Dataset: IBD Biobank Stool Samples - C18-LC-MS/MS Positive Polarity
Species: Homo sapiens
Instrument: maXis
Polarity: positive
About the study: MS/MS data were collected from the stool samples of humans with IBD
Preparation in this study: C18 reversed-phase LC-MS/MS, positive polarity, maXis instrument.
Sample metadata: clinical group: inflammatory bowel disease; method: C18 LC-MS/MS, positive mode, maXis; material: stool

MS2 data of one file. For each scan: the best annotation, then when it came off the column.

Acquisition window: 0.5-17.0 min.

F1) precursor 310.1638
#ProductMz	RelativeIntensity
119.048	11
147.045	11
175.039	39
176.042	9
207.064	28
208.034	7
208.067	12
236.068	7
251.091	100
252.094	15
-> C16H24NO5, seen as [M]+; assigned to Sinapine, COc1cc(C=CC(=O)OCC[N+](C)(C)C)cc(OC)c1O. Likely class: Cinnamic acids and derivatives. Retention 182 s.
Peak formulas, by exact mass: 251.091 C13H15O5+ from *CCOC(=O)C=Cc1cc(OC)c(O)c(OC)c1; 207.064 C11H11O4+ from *C(=O)C=Cc1cc(OC)c(O)c(OC)c1; 119.048 C8H7O+
Ranked candidates for C16H24NO5 [M]+: Sinapine, COc1cc(C=CC(=O)OCC[N+](C)(C)C)cc(OC)c1O: 0.92; other: 0.08

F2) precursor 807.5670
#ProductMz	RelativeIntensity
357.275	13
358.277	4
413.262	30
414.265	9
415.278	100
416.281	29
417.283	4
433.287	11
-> The ion is C48H80NaO8+. Likely class: Steroids and steroid derivatives. Retention 501 s.
Peak formulas, by exact mass: 415.278 C24H40NaO4+; 413.262 C24H38NaO4+; 357.275 C22H38NaO2+

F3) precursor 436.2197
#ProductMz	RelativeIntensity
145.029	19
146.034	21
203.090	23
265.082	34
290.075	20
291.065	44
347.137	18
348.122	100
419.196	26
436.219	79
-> Ion C25H30N3O4+, likely [M+H]+ of C25H29N3O4; structure open. Retention 237 s.
Peak formulas, by exact mass: 436.219 precursor; 419.196 C25H27N2O4+ (loss of NH3); 348.122 C21H18NO4+ (loss of C4H12N2); 347.137 C21H19N2O3+ (loss of C4H11NO); 291.065 C18H11O4+; 265.082 C15H11N3O2+•; 146.034 C7H4N3O+; 145.029 C9H5O2+
Ranked candidates for C25H29N3O4 [M+H]+: Cadabicine, O=C1C=Cc2ccc(O)c(c2)Oc2ccc(cc2)C=CC(=O)NCCCNCCCCN1: 0.28; O=C1C=Cc2ccc(cc2)Oc2cc(ccc2O)C=CC(=O)NCCCNCCCCN1 (in silico): 0.08; other: 0.64

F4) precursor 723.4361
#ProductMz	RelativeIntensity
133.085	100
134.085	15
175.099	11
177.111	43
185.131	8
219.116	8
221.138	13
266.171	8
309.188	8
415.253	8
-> C32H66O17, seen as [M+H]+; assigned to HO-PEG16-OH, OCCOCCOCCOCCOCCOCCOCCOCCOCCOCCOCCOCCOCCOCCOCCOCCO. Retention 264 s.
Peak formulas, by exact mass: 415.253 C18H39O10+ from *OCCOCCOCCOCCOCCOCCOCCOCCOCCO; 309.188 C14H29O7+ from *CCOCCOCCOCCOCCOCCOCCO; 221.138 C10H21O5+ from *CCOCCOCCOCCOCCO; 219.116 C17H15+; 185.131 C14H17+; 177.111 C8H17O4+ from *CCOCCOCCOCCO; 133.085 C6H13O3+ from *CCOCCOCCO
Ranked candidates for C32H66O17 [M+H]+: HO-PEG16-OH, OCCOCCOCCOCCOCCOCCOCCOCCOCCOCCOCCOCCOCCOCCOCCOCCO: 1.00; other: 0.00

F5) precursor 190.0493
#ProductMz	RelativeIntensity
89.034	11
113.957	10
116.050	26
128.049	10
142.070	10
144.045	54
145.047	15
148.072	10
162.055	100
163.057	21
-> Ion C10H8NO3+, likely [M+H]+ of C10H7NO3; structure open. Retention 89 s.
Peak formulas, by exact mass: 162.055 C9H8NO2+ (loss of CO); 144.045 C9H6NO+ (loss of CH2O2); 128.049 C9H6N+ (loss of CH2O3); 116.050 C8H6N+ (loss of C2H2O3)
Ranked candidates for C10H7NO3 [M+H]+: Kynurenic acid, O=C(O)c1cc(=O)c2ccccc2[nH]1: 0.07; 8-hydroxy-2-quinolinecarboxylic acid, O=C(O)c1ccc2cccc(O)c2n1: 0.07; other: 0.86

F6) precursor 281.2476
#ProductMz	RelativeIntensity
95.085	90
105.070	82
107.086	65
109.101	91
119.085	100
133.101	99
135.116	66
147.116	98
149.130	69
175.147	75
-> The ion is C18H33O2+. Retention 577 s.
Peak formulas, by exact mass: 147.116 C11H15+; 135.116 C10H15+; 133.101 C10H13+; 119.085 C9H11+; 109.101 C8H13+; 107.086 C8H11+; 105.070 C8H9+; 95.085 C7H11+

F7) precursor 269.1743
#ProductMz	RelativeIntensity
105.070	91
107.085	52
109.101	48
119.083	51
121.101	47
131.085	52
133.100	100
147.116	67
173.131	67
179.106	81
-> Level 3: related to the [M+H]+ ion of Verrucarol, CC1=CC2OC3CC(O)C(C)(C2(CO)CC1)C31CO1, with +H2 (+2.0157 Da). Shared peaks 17, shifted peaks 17. Ion C15H25O4+, neutral C15H24O4. Treat the relationship as a lead only. Retention 174 s.
Peak formulas, by exact mass: 173.131 C13H17+ (loss of C2H8O4); 147.116 C11H15+; 133.100 C10H13+; 131.085 C10H11+; 121.101 C9H13+; 109.101 C8H13+; 107.085 C8H11+; 105.070 C8H9+
